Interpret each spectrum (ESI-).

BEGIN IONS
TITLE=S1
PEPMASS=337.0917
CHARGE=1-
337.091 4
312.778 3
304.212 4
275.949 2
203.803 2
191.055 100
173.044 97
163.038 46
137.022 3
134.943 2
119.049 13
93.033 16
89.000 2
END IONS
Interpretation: C16H18O8, [M-H]-: 1,3,4-trihydroxy-5-[(E)-3-(4-hydroxyphenyl)prop-2-enoyl]oxycyclohexane-1-carboxylic acid or an isomer (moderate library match). O=C(C=Cc1ccc(O)cc1)OC1CC(O)(C(=O)O)CC(O)C1O Could also be 4-P-Coumaroylquinic acid (O=C(C=Cc1ccc(O)cc1)OC1C(O)CC(O)(C(=O)O)CC1O). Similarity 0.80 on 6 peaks. tR 6.5 min. Collision energy 30.
Annotated peaks: m/z 93.033 C6H5O-; m/z 137.022 C7H5O3-; m/z 163.038 C9H7O3-; m/z 173.044 C7H9O5-; m/z 191.055 C7H11O6-; m/z 337.091 C16H17O8- precursor

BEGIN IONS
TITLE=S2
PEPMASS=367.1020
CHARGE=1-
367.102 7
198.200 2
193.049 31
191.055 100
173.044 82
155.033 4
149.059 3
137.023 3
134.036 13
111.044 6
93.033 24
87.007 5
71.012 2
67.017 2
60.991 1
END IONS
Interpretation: Putatively 3-O-Feruloylquinic acid (C17H20O9, [M-H]-): COc1cc(C=CC(=O)OC2CC(O)(C(=O)O)CC(O)C2O)ccc1O. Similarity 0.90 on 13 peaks. tR 6.5 min. Collision energy 30.
Annotated peaks: m/z 60.991 CHO3-; m/z 67.017 C4H3O-; m/z 71.012 C3H3O2-; m/z 87.007 C3H3O3-; m/z 93.033 C6H5O-; m/z 111.044 C6H7O2-; m/z 134.036 C8H6O2-•; m/z 137.023 C7H5O3-; m/z 149.059 C9H9O2-; m/z 155.033 C7H7O4-; m/z 173.044 C7H9O5-; m/z 191.055 C7H11O6- quinate; m/z 193.049 C10H9O4-; m/z 367.102 C17H19O9- precursor

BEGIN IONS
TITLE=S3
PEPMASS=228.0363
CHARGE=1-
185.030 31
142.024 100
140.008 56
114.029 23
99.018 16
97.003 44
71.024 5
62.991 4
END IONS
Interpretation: Ion formula probably C6H6N5O5-. tR 6.5 min. Collision energy 30.
Annotated peaks: m/z 71.024 C2H3N2O-; m/z 97.003 C3HN2O2-; m/z 99.018 C3H3N2O2-; m/z 114.029 C3H4N3O2-; m/z 140.008 C4H2N3O3- (C2H4N2O2 lost); m/z 142.024 C4H4N3O3- (C2H2N2O2 lost); m/z 185.030 C5H5N4O4- (HNCO lost)

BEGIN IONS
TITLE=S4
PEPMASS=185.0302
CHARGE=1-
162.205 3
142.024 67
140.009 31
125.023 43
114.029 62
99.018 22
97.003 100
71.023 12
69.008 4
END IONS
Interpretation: Ion formula probably C5H5N4O4-. tR 6.5 min. Collision energy 30.
Annotated peaks: m/z 69.008 C2HN2O-; m/z 71.023 C2H3N2O-; m/z 97.003 C3HN2O2- (C2H4N2O2 lost); m/z 99.018 C3H3N2O2- (C2H2N2O2 lost); m/z 114.029 C3H4N3O2- (C2HNO2 lost); m/z 125.023 C4H3N3O2-•; m/z 140.009 C4H2N3O3- (CH3NO lost); m/z 142.024 C4H4N3O3- (HNCO lost)

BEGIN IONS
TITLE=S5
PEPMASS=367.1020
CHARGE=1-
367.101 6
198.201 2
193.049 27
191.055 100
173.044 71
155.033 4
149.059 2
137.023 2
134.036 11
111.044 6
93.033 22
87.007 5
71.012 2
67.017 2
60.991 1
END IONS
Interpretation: C17H20O9, seen as [M-H]-. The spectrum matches 3-O-Feruloylquinic acid, COc1cc(C=CC(=O)OC2CC(O)(C(=O)O)CC(O)C2O)ccc1O (MSI level 2). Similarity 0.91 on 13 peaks. tR 6.5 min. Collision energy 30.
Annotated peaks: m/z 60.991 CHO3-; m/z 67.017 C4H3O-; m/z 71.012 C3H3O2-; m/z 87.007 C3H3O3-; m/z 93.033 C6H5O-; m/z 111.044 C6H7O2-; m/z 134.036 C8H6O2-•; m/z 137.023 C7H5O3-; m/z 149.059 C9H9O2-; m/z 155.033 C7H7O4-; m/z 173.044 C7H9O5-; m/z 191.055 C7H11O6- quinate; m/z 193.049 C10H9O4-; m/z 367.101 C17H19O9- precursor

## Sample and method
MS platform: Thermo Q Exactive Plus Orbitrap
Preparation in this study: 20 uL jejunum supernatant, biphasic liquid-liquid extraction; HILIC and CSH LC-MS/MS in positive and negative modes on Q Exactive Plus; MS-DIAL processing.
Run details: method: HILIC, negative mode; run type: pooled QC; material: Jejunum
Study: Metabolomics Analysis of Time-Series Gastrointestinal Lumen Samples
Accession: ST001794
